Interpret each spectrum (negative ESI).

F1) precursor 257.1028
# large (over 30%)
87.0088 [C3H3O3-] 137.0606 [C8H9O2-] 153.0923 [C9H13O2-] 257.1026 [C12H17O6- (precursor)]
# medium (10 to 30%)
59.0139 [C2H3O2-] 184.0874 192.2168 213.1139 [C11H17O4- (CO2 lost)] 230.1647 239.1280
ID: The ion is C12H17O6-. tR 555 s. CE 30.

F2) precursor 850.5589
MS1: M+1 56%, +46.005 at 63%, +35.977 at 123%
# large (over 30%)
257.2267 [C19H29-] 267.2327 [C17H31O2-] 301.2170 [C20H29O2-]
# medium (10 to 30%)
168.0443 273.1859 [C18H25O2-] 279.2318 295.2649 [C19H35O2-] 303.2340 625.1072 776.5261
ID: PC 37:6, C45H78NO8P, [M+CH3COO]-; phosphatidylcholine by its class-specific fragments. tR 555 s. CE 30.

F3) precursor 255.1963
# large (over 30%)
255.1967 [C15H27O3- (precursor)]
# small (up to 10%)
87.0087 [C3H3O3-] 113.0608 [C6H9O2-] 125.0604 [C7H9O2-] 242.2252
ID: The ion is C15H27O3-. tR 554 s. CE 30.

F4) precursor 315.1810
# large (over 30%)
59.0138 [C2H3O2-] 87.0089 [C3H3O3-]
# medium (10 to 30%)
83.0501 [C5H7O-] 101.0242 [C4H5O3-] 193.8223 315.1817 [C16H27O6- (precursor)]
ID: The ion is C16H27O6-. tR 552 s. CE 30.

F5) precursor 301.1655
# large (over 30%)
59.0139 [C2H3O2-]
# medium (10 to 30%)
63.9491 69.9319 87.0086 [C3H3O3-] 99.0450 [C5H7O2-] 126.9459 199.2130 301.1674 [C15H25O6- (precursor)]
ID: The ion is C15H25O6-. tR 552 s. CE 30.

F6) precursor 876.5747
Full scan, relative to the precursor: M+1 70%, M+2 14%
# large (over 30%)
293.2488 [C19H33O2-] 301.2171 [C20H29O2-]
# medium (10 to 30%)
121.0297 [C7H5O2-] 257.2284 [C19H29-] 495.6813 518.3241 [C26H49NO7P-] 802.5390 [C46H77NO8P- (C3H6O2 lost)]
# small (up to 10%)
252.2715
ID: PC 19:2_20:5, C47H80NO8P, [M+CH3COO]-; phosphatidylcholine by its class-specific fragments. tR 553 s. CE 30.

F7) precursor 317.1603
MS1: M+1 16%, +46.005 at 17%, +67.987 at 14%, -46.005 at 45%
# large (over 30%)
57.0344 [C3H5O-] 59.0137 [C2H3O2-] 87.0087 [C3H3O3-] 99.0453 [C5H7O2-] 317.1606 [C15H25O7- (precursor)]
# medium (10 to 30%)
88.0776 99.9977 113.0609 [C6H9O2-] 117.0899 255.3014
ID: The ion is C15H25O7-. tR 554 s. CE 30.

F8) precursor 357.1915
# large (over 30%)
59.0139 [C2H3O2-] 87.0087 [C3H3O3-] 143.0715 [C7H11O3-] 357.1894 [C18H29O7- (precursor)]
# medium (10 to 30%)
229.1488 297.2426
ID: The ion is C18H29O7-. tR 553 s. CE 30.

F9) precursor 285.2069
# large (over 30%)
59.0141 [C2H3O2-] 87.0092 [C3H3O3-] 285.2082 [C16H29O4- (precursor)]
# medium (10 to 30%)
55.9074 175.8377 267.1931
ID: The ion is C16H29O4-. tR 552 s. CE 30.

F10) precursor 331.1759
# large (over 30%)
59.0138 [C2H3O2-]
# medium (10 to 30%)
87.0087 [C3H3O3-] 113.0612 [C6H9O2-] 331.1770 [C16H27O7- (precursor)]
# small (up to 10%)
57.0341 [C3H5O-] 184.8825 277.8454
ID: The ion is C16H27O7-. tR 555 s. CE 30.

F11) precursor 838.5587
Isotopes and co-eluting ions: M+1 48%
# large (over 30%)
255.2330 [C16H31O2-] 289.2170 [C19H29O2-] 301.2173 [C20H29O2-] 764.5234 [C43H75NO8P- (C3H6O2 lost)]
# medium (10 to 30%)
257.2275 [C19H29-] 267.2323 [C17H31O2-] 269.2496 275.2017 [C18H27O2-] 287.2014 [C19H27O2-] 480.3098 [C23H47NO7P-]
ID: Fragments are those of a phosphatidylcholine. Mass fits PC 16:0_20:5, C44H78NO8P, as [M+CH3COO]-. tR 551 s. CE 30.

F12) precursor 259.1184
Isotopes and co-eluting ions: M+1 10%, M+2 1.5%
# large (over 30%)
59.0137 [C2H3O2-] 87.0085 [C3H3O3-] 259.1190 [C12H19O6- (precursor)]
# medium (10 to 30%)
73.0293 [C3H5O2-] 111.0816 [C7H11O-] 113.0611 [C6H9O2-] 143.0712 [C7H11O3-]
# small (up to 10%)
178.0520 215.9789
ID: The ion is C12H19O6-. tR 551 s. CE 30.

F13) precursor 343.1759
# large (over 30%)
59.0139 [C2H3O2-]
# medium (10 to 30%)
61.9676 97.0666 [C6H9O-] 171.1028 [C9H15O3-] 192.8857
ID: The ion is C17H27O7-. tR 553 s. CE 30.

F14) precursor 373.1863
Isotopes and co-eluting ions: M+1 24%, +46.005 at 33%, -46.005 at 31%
# large (over 30%)
59.0138 [C2H3O2-] 87.0087 [C3H3O3-]
# medium (10 to 30%)
113.0602 [C6H9O2-] 125.8849
ID: The ion is C18H29O8-. tR 555 s. CE 30.

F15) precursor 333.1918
# large (over 30%)
59.0139 [C2H3O2-] 87.0088 [C3H3O3-]
# medium (10 to 30%)
57.0346 [C3H5O-] 99.8707 128.8460 143.0720 [C7H11O3-] 157.0526 164.2148 273.1373 333.1960
ID: The ion is C16H29O7-. This ion alone may not settle the call. tR 554 s. CE 30.

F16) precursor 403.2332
# large (over 30%)
59.0138 [C2H3O2-] 97.0658 [C6H9O-]
# medium (10 to 30%)
57.0346 [C3H5O-] 113.0613 [C6H9O2-] 273.8709 349.3794
ID: The ion is C20H35O8-. tR 551 s. CE 30.

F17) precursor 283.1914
# large (over 30%)
83.0501 [C5H7O-] 283.1936 [C16H27O4- (precursor)]
# medium (10 to 30%)
53.9521 239.1649 [C14H23O3- (C2H4O lost)] 239.2011 [C15H27O2- (CO2 lost)]
ID: The ion is C16H27O4-. tR 554 s. CE 30.

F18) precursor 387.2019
# large (over 30%)
59.0139 [C2H3O2-] 387.2043 [C19H31O8- (precursor)]
# medium (10 to 30%)
87.0090 [C3H3O3-] 332.3000
ID: The ion is C19H31O8-. tR 553 s. CE 30.

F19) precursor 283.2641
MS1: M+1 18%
# large (over 30%)
283.2642 [C18H35O2- (precursor)]
# small (up to 10%)
57.0345 [C3H5O-] 59.0137 [C2H3O2-] 83.0499 [C5H7O-] 99.0449 [C5H7O2-] 239.1661 239.2020 [C15H27O2- (C3H8 lost)]
ID: The ion is C18H35O2-. Likely class: Fatty Acyls. May be an in-source fragment. tR 551 s. CE 30.

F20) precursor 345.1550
# large (over 30%)
59.0137 [C2H3O2-]
# medium (10 to 30%)
79.0828 87.0087 [C3H3O3-] 97.0664 [C6H9O-] 113.0607 [C6H9O2-] 345.1554 [C16H25O8- (precursor)]
ID: The ion is C16H25O8-. tR 553 s. CE 30.

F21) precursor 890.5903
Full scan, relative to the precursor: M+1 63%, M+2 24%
# large (over 30%)
303.2328 [C20H31O2-] 305.2484 [C20H33O2-]
# medium (10 to 30%)
816.5517
# small (up to 10%)
168.0433 [C4H11NO4P-] 224.0687 304.2381 305.2937 306.2532 528.3134 530.3224
ID: Fragments are those of a phosphatidylcholine. Mass fits PC 20:3_20:4, C48H82NO8P, as [M+CH3COO]-. tR 555 s. CE 30.

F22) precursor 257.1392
# large (over 30%)
57.0347 [C3H5O-] 59.0138 [C2H3O2-] 87.0087 [C3H3O3-] 153.0924 [C9H13O2-] 213.1142 257.1400 [C13H21O5- (precursor)]
# medium (10 to 30%)
109.0137 [C2H5O5-] 111.0444 [C6H7O2-] 127.0767 [C7H11O2-]
ID: The ion is C13H21O5-. tR 552 s. CE 30.

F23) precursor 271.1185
# large (over 30%)
87.0085 [C3H3O3-] 183.1027 [C10H15O3- (C3H4O3 lost)] 271.1195 [C13H19O6- (precursor)]
# medium (10 to 30%)
253.1064
ID: The ion is C13H19O6-. tR 555 s. CE 30.

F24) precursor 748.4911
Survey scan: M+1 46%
# large (over 30%)
267.2328 [C17H31O2-] 281.2484 [C18H33O2-] 287.2019 [C19H27O2-] 301.2173 [C20H29O2-]
# medium (10 to 30%)
140.0121 [C2H7NO4P-] 243.2128 257.2274 [C19H29-] 748.5006 [C42H71NO8P- (precursor)]
# small (up to 10%)
196.0382 [C5H11NO5P-] 464.2803
ID: Level 3: PE 37:6 | C42H72NO8P | [M-H]-. tR 551 s. CE 30.

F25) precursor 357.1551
# large (over 30%)
59.0139 [C2H3O2-] 87.0087 [C3H3O3-] 143.0714 [C7H11O3-]
# medium (10 to 30%)
73.0297 [C3H5O2-] 104.0825 192.0686 326.8284
ID: The ion is C17H25O8-. tR 550 s. CE 30.

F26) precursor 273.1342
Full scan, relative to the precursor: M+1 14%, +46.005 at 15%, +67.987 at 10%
# large (over 30%)
59.0139 [C2H3O2-] 213.0758 [C10H13O5- (C3H8O lost)] 273.1350 [C13H21O6- (precursor)]
# medium (10 to 30%)
54.8990 87.0090 [C3H3O3-] 113.0606 [C6H9O2-] 118.9662 137.0126 143.0727 169.0873 [C9H13O3-]
ID: The ion is C13H21O6-. tR 551 s. CE 30.

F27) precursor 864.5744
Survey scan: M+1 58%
# large (over 30%)
279.2329 [C18H31O2-] 303.2331 [C20H31O2-]
# medium (10 to 30%)
277.2170 [C18H29O2-] 790.5390 [C45H77NO8P- (C3H6O2 lost)]
# small (up to 10%)
168.0433 [C4H11NO4P-] 224.0702 275.2010 280.2363 305.2488 [C20H33O2-] 528.3096
ID: Head-group and chain ions give phosphatidylcholine: PC 18:2_20:4, C46H80NO8P, [M+CH3COO]-. tR 551 s. CE 30.

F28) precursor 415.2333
# large (over 30%)
59.0137 [C2H3O2-] 87.0089 [C3H3O3-]
# medium (10 to 30%)
143.0715 [C7H11O3-] 151.9070 174.0118 261.9280
ID: The ion is C21H35O8-. tR 552 s. CE 30.

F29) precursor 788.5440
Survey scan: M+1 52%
# large (over 30%)
239.2016 [C15H27O2-] 267.2330 [C17H31O2-] 714.5072 [C39H73NO8P- (C3H6O2 lost)]
# medium (10 to 30%)
251.2029 279.2345 281.2494 [C18H33O2-]
# small (up to 10%)
293.8319 356.8582 495.9493 672.2888
ID: [M+CH3COO]- of PC 15:1_17:1, C40H76NO8P (rule-based lipid annotation). tR 555 s. CE 30.

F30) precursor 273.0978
# large (over 30%)
59.0137 [C2H3O2-] 87.0087 [C3H3O3-] 213.0769 [C10H13O5- (C2H4O2 lost)] 273.0986 [C12H17O7- (precursor)]
# medium (10 to 30%)
57.0347 [C3H5O-] 73.0294 [C3H5O2-] 77.0061 113.0602 [C6H9O2-] 143.1233
ID: The ion is C12H17O7-. tR 555 s. CE 30.

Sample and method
Sample origin: Caenorhabditis elegans
Mass spectrometer: Thermo Orbitrap ID-X Tribrid
Preparation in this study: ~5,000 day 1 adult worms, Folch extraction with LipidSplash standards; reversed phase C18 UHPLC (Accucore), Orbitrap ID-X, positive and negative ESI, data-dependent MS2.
Genotype: wild type
Material: whole worms (day 1 adults)
Time: day 1 adult
Method: negative mode lipidomics, C18
Medium: NGM plates with OP50, 51 mM NaCl
Dataset: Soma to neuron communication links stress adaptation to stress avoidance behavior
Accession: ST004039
